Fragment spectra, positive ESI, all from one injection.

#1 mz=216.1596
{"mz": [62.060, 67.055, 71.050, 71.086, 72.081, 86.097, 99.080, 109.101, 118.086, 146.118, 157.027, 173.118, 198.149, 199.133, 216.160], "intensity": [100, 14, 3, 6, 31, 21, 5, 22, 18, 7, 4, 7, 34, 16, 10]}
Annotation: The ion is C11H22NO3+. Confidence 1.00. RT 3.9 min.
Assigned peaks: 62.060 C2H8NO+; 67.055 C5H7+; 71.086 C5H11+; 72.081 C4H10N+; 86.097 C5H12N+; 99.080 C6H11O+; 109.101 C8H13+; 118.086 C5H12NO2+ (loss of C6H10O); 146.118 C7H16NO2+ (loss of C4H6O); 173.118 C9H17O3+ (loss of C2H5N); 198.149 C11H20NO2+ (loss of H2O); 199.133 C11H19O3+ (loss of NH3); 216.160 precursor

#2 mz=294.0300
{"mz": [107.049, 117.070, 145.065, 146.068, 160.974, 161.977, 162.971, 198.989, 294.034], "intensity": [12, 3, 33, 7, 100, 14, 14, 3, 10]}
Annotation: No annotation. RT 3.9 min.

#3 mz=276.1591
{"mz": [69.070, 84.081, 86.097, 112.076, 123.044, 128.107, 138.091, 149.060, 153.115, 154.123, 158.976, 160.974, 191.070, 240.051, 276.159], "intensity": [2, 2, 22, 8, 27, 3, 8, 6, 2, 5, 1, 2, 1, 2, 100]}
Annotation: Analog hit: Piperanine | O=C(C=CCCc1ccc2c(c1)OCO2)N1CCCCC1 | [M+H]+ | delta -12.0000 | -C. Likely C16H21NO3, observed as [M+H]+. The formula is firmer than the structure. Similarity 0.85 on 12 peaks. RT 3.9 min.
Assigned peaks: 69.070 C5H9+; 84.081 C5H10N+; 86.097 C5H12N+; 112.076 C6H10NO+; 123.044 C7H7O2+; 128.107 C7H14NO+; 138.091 C8H12NO+; 149.060 C9H9O2+; 154.123 C9H16NO+; 191.070 C11H11O3+ (loss of C5H11N); 276.159 precursor

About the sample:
Organism: Homo sapiens
Mass spectrometer: Q Exactive
Preparation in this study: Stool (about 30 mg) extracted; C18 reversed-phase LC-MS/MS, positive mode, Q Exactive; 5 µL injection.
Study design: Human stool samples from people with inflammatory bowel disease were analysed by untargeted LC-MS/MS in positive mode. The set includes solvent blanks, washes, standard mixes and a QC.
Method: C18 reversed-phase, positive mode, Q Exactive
Clinical group: inflammatory bowel disease
Material: feces
Project: SEED - Hyperbaric
Tags: stool
